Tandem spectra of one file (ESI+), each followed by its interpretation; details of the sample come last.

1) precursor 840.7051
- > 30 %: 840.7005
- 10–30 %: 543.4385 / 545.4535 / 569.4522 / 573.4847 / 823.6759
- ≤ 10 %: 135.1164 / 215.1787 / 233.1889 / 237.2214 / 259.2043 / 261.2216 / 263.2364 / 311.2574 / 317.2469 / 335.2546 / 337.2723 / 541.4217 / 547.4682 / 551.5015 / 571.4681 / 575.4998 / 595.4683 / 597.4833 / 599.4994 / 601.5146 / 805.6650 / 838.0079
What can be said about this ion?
The ion is best explained as C53H94NO6+. Observed at 9.6 min.
Peak formulas, by exact mass: 233.1889 = C16H25O+; 261.2216 = C18H29O+; 311.2574 = C19H35O3+; 337.2723 = C21H37O3+; 543.4385 = C35H59O4+; 551.5015 = C35H67O4+; 840.7005 = C53H94NO6+ (precursor)

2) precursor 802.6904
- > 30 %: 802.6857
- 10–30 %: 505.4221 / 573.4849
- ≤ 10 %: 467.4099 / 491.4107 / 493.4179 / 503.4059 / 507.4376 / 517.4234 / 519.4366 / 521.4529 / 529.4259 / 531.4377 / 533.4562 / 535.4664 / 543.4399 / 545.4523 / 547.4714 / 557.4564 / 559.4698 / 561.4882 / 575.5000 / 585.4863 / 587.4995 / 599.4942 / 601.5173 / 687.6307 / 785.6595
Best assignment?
Precursor ion composition C50H92NO6+; no structure assigned. Observed at 9.6 min.
Peak formulas, by exact mass: 467.4099 = C29H55O4+; 491.4107 = C31H55O4+; 517.4234 = C33H57O4+; 529.4259 = C34H57O4+; 533.4562 = C34H61O4+; 543.4399 = C35H59O4+; 547.4714 = C35H63O4+; 557.4564 = C36H61O4+; 559.4698 = C36H63O4+; 561.4882 = C36H65O4+; 573.4849 = C37H65O4+; 585.4863 = C38H65O4+; 599.4942 = C38H65NO4+•; 601.5173 = C39H69O4+; 687.6307 = C45H83O4+; 802.6857 = C50H92NO6+ (precursor)

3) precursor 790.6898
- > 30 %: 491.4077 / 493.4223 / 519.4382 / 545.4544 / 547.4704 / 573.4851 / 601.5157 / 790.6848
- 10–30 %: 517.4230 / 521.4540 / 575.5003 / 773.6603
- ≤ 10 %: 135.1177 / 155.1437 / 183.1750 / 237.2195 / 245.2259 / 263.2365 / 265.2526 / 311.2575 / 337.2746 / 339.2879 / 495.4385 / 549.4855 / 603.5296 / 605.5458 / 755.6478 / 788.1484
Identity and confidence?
Formula only (level 4): ion C49H92NO6+; adduct uncertain. Observed at 9.7 min.
Peak formulas, by exact mass: 263.2365 = C18H31O+; 491.4077 = C31H55O4+; 517.4230 = C33H57O4+; 519.4382 = C33H59O4+; 521.4540 = C33H61O4+; 545.4544 = C35H61O4+; 547.4704 = C35H63O4+; 573.4851 = C37H65O4+; 790.6848 = C49H92NO6+ (precursor)

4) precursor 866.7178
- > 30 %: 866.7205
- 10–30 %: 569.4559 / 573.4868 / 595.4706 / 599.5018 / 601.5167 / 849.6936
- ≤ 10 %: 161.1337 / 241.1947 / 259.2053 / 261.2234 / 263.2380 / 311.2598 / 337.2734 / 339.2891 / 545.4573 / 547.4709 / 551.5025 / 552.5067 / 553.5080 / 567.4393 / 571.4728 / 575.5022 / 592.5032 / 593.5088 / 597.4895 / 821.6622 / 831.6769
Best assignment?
Lipid: TG 52:7 (C55H92O6, [M+NH4]+). Observed at 9.7 min.
Peak formulas, by exact mass: 259.2053 = C18H27O+; 311.2598 = C19H35O3+; 337.2734 = C21H37O3+; 339.2891 = C21H39O3+; 545.4573 = C35H61O4+; 547.4709 = C35H63O4+; 551.5025 = C35H67O4+; 567.4393 = C37H59O4+; 569.4559 = C37H61O4+; 571.4728 = C37H63O4+; 573.4868 = C37H65O4+; 575.5022 = C37H67O4+; 595.4706 = C39H63O4+; 597.4895 = C39H65O4+; 599.5018 = C39H67O4+; 601.5167 = C39H69O4+; 821.6622 = C53H89O6+ (loss of C2H7N); 849.6936 = C55H93O6+ (loss of NH3); 866.7205 = C55H96NO6+ (precursor)

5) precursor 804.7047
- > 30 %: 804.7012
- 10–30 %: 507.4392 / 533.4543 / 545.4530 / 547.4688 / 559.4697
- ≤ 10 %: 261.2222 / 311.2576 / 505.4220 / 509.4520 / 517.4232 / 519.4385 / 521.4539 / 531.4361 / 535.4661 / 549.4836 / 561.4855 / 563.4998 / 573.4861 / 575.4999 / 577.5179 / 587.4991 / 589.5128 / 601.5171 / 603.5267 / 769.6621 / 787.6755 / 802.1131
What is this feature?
The ion is best explained as C50H94NO6+. Observed at 9.8 min.
Peak formulas, by exact mass: 261.2222 = C18H29O+; 311.2576 = C19H35O3+; 507.4392 = C32H59O4+; 517.4232 = C33H57O4+; 519.4385 = C33H59O4+; 521.4539 = C33H61O4+; 533.4543 = C34H61O4+; 559.4697 = C36H63O4+; 561.4855 = C36H65O4+; 573.4861 = C37H65O4+; 577.5179 = C37H69O4+; 589.5128 = C37H67NO4+•; 601.5171 = C39H69O4+; 804.7012 = C50H94NO6+ (precursor)

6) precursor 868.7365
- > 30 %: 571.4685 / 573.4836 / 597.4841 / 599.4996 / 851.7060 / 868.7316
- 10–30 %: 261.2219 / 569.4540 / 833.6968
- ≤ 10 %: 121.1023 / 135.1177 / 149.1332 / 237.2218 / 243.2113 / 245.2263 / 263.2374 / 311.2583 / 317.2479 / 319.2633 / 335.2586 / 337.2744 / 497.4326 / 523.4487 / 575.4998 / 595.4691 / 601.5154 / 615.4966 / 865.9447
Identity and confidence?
Precursor ion composition C55H98NO6+; no structure assigned. Observed at 9.9 min.
Peak formulas, by exact mass: 261.2219 = C18H29O+; 263.2374 = C18H31O+; 311.2583 = C19H35O3+; 317.2479 = C21H33O2+; 337.2744 = C21H37O3+; 523.4487 = C36H59O2+; 569.4540 = C37H61O4+; 595.4691 = C39H63O4+; 868.7316 = C55H98NO6+ (precursor)

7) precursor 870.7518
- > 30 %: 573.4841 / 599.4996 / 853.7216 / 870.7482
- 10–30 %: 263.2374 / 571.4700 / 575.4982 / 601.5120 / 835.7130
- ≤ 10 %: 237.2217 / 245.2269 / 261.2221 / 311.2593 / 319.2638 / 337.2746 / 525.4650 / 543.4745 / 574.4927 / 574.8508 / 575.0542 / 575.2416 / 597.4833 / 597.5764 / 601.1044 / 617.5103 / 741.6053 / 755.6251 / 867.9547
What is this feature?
The ion is best explained as C55H100NO6+. Observed at 10.0 min.
Peak formulas, by exact mass: 237.2217 = C16H29O+; 245.2269 = C18H29+; 261.2221 = C18H29O+; 263.2374 = C18H31O+; 311.2593 = C19H35O3+; 337.2746 = C21H37O3+; 571.4700 = C37H63O4+; 601.5120 = C38H67NO4+•; 870.7482 = C55H100NO6+ (precursor)

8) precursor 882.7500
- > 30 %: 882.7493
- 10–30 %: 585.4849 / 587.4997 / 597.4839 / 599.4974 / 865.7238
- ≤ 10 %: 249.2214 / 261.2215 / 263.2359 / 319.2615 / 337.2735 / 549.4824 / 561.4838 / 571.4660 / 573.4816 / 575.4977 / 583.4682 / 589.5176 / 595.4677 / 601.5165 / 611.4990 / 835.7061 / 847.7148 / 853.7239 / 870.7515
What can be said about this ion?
Level 3: TG 53:6 | C56H96O6 | [M+NH4]+. Sum composition; the individual chains are not resolved. Observed at 10.0 min.
Peak formulas, by exact mass: 261.2215 = C18H29O+; 263.2359 = C18H31O+; 337.2735 = C21H37O3+; 585.4849 = C38H65O4+; 589.5176 = C38H69O4+; 601.5165 = C39H69O4+; 847.7148 = C56H95O5+ (loss of H2O + NH3); 853.7239 = C55H97O6+ (loss of CH3N); 865.7238 = C56H97O6+ (loss of NH3); 882.7493 = C56H100NO6+ (precursor)

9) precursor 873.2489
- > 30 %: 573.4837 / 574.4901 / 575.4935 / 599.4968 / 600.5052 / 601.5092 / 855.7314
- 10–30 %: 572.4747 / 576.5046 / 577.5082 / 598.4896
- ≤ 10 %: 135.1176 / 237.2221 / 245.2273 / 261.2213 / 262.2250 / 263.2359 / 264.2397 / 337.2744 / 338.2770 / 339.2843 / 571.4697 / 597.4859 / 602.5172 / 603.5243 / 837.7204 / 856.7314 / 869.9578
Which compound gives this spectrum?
Unknown. Observed at 10.1 min.

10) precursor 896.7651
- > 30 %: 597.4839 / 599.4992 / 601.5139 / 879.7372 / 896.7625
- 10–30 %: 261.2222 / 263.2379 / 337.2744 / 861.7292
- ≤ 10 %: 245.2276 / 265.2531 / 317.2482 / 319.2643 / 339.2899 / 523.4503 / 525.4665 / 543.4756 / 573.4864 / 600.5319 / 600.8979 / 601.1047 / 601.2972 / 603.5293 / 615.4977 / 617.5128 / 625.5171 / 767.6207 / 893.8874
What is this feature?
Formula only (level 4): ion C57H102NO6+; adduct uncertain. Observed at 10.1 min.
Peak formulas, by exact mass: 245.2276 = C18H29+; 261.2222 = C18H29O+; 263.2379 = C18H31O+; 337.2744 = C21H37O3+; 339.2899 = C21H39O3+; 525.4665 = C36H61O2+; 573.4864 = C37H65O4+; 617.5128 = C39H69O5+; 625.5171 = C41H69O4+; 861.7292 = C57H97O5+ (loss of H2O + NH3); 896.7625 = C57H102NO6+ (precursor)

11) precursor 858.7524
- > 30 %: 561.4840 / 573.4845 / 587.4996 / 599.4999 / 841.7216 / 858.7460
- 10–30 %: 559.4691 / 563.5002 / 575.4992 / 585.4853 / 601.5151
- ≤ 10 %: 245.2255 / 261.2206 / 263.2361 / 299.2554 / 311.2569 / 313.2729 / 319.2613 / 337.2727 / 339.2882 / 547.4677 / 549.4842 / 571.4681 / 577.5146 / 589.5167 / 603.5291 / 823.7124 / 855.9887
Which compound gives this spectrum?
Formula only (level 4): ion C54H100NO6+; adduct uncertain. Observed at 10.1 min.
Peak formulas, by exact mass: 263.2361 = C18H31O+; 585.4853 = C38H65O4+; 589.5167 = C38H69O4+

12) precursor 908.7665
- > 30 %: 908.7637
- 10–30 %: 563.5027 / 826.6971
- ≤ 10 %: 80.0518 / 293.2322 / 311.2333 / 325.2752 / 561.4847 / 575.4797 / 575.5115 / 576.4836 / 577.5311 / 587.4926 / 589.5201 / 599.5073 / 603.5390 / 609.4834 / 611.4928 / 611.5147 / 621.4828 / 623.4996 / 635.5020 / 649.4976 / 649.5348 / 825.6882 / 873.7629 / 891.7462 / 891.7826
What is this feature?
The ion is best explained as C58H102NO6+. Observed at 10.2 min.
Peak formulas, by exact mass: 293.2322 = C15H33O5+; 325.2752 = C20H37O3+; 563.5027 = C36H67O4+; 575.4797 = C40H63O2+; 576.4836 = C39H62NO2+; 589.5201 = C38H69O4+; 599.5073 = C39H67O4+; 635.5020 = C42H67O4+; 826.6971 = C52H92NO6+ (loss of C6H10); 891.7462 = C58H99O6+ (loss of NH3); 908.7637 = C58H102NO6+ (precursor)

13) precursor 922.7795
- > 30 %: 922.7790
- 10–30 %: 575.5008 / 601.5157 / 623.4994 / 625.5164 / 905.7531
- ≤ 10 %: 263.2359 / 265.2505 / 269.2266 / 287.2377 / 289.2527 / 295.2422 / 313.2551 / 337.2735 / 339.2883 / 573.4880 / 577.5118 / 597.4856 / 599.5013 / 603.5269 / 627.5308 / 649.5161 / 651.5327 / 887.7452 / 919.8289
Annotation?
Level 4: C59H104NO6+. Observed at 10.2 min.
Peak formulas, by exact mass: 287.2377 = C20H31O+; 313.2551 = C22H33O+; 337.2735 = C21H37O3+; 339.2883 = C21H39O3+; 573.4880 = C37H65O4+; 575.5008 = C37H67O4+; 597.4856 = C39H65O4+; 599.5013 = C39H67O4+; 625.5164 = C41H69O4+; 649.5161 = C43H69O4+; 651.5327 = C43H71O4+; 887.7452 = C59H99O5+ (loss of H2O + NH3); 922.7790 = C59H104NO6+ (precursor)

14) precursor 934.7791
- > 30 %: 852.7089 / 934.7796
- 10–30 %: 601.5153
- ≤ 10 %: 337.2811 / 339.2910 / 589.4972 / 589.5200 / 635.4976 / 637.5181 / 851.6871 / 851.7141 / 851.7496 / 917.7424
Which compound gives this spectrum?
Level 4: C60H104NO6+. Observed at 10.2 min.
Peak formulas, by exact mass: 637.5181 = C42H69O4+; 852.7089 = C54H94NO6+ (loss of C6H10); 934.7796 = C60H104NO6+ (precursor)

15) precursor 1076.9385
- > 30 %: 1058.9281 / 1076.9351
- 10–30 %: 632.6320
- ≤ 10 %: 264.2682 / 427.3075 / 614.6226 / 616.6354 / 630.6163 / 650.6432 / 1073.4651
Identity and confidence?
No confident match or formula. Observed at 10.2 min.

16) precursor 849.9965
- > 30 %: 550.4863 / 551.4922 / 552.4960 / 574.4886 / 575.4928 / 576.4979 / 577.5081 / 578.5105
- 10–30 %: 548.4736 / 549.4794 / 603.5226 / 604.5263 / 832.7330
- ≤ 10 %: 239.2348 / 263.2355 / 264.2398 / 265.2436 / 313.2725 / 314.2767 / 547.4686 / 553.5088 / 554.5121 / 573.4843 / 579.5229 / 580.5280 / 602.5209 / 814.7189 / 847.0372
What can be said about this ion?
Unassigned. Observed at 10.2 min.

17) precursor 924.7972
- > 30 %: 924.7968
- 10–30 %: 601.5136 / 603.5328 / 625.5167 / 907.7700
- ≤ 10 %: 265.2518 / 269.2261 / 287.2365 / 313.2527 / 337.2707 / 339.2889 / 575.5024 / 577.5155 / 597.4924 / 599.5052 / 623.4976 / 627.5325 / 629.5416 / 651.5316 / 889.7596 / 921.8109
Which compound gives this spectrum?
Composition C59H106NO6+; not identified further. Estimated probability 1.00. Observed at 10.4 min.
Peak formulas, by exact mass: 269.2261 = C20H29+; 287.2365 = C20H31O+; 313.2527 = C22H33O+; 339.2889 = C21H39O3+; 575.5024 = C37H67O4+; 599.5052 = C39H67O4+; 603.5328 = C39H71O4+; 625.5167 = C41H69O4+; 627.5325 = C41H71O4+; 651.5316 = C43H71O4+; 924.7968 = C59H106NO6+ (precursor)

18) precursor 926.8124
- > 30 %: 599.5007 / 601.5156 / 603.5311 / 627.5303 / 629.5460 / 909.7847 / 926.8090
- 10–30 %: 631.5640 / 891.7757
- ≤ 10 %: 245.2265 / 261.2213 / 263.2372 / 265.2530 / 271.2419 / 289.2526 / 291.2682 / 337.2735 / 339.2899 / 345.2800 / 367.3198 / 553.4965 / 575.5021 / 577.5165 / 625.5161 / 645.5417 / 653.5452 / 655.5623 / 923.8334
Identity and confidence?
Precursor ion composition C59H108NO6+; no structure assigned. Observed at 10.5 min.
Peak formulas, by exact mass: 263.2372 = C18H31O+; 289.2526 = C20H33O+; 339.2899 = C21H39O3+; 599.5007 = C39H67O4+; 625.5161 = C41H69O4+; 631.5640 = C41H75O4+; 891.7757 = C59H103O5+ (loss of H2O + NH3); 926.8090 = C59H108NO6+ (precursor)

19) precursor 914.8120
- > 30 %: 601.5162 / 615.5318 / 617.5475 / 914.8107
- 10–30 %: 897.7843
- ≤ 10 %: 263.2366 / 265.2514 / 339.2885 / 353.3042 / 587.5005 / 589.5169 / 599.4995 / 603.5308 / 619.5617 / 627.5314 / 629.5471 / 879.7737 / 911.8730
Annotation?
Level 4: C58H108NO6+. Observed at 10.6 min.
Peak formulas, by exact mass: 587.5005 = C38H67O4+; 589.5169 = C38H69O4+; 601.5162 = C39H69O4+; 615.5318 = C40H71O4+; 617.5475 = C40H73O4+; 629.5471 = C41H73O4+; 914.8107 = C58H108NO6+ (precursor)

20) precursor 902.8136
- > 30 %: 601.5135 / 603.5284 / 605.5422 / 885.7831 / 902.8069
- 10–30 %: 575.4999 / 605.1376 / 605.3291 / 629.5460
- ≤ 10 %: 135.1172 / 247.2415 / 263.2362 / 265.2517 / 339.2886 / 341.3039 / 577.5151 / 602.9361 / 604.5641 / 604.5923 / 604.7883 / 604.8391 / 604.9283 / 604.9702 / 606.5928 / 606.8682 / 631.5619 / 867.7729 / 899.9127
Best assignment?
Level 4: C57H108NO6+. Observed at 10.7 min.
Peak formulas, by exact mass: 265.2517 = C18H33O+; 339.2886 = C21H39O3+; 603.5284 = C38H69NO4+•; 604.5641 = C39H74NO3+; 605.5422 = C38H71NO4+•

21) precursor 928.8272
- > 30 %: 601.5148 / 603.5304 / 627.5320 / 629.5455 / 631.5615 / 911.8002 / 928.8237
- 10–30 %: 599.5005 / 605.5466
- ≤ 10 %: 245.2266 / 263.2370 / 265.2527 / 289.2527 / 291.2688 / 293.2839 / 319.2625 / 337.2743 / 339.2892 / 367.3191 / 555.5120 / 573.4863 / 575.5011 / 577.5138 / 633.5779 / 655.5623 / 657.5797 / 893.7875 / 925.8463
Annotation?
Precursor ion composition C59H110NO6+; no structure assigned. Observed at 10.7 min.
Peak formulas, by exact mass: 339.2892 = C21H39O3+; 599.5005 = C39H67O4+; 627.5320 = C41H71O4+

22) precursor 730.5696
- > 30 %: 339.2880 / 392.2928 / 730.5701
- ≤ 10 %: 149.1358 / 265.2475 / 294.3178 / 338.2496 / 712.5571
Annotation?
Composition C41H81NO7P+; not identified further. Estimated probability 1.00. Observed at 10.8 min.
Peak formulas, by exact mass: 294.3178 = C20H40N+; 339.2880 = C21H39O3+; 730.5701 = C41H81NO7P+ (precursor)

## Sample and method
Sample origin: Mus musculus
Method: positive ion mode
Material: Sciatic Nerve
Genotype: db/db diabetic
Health: diabetic
Data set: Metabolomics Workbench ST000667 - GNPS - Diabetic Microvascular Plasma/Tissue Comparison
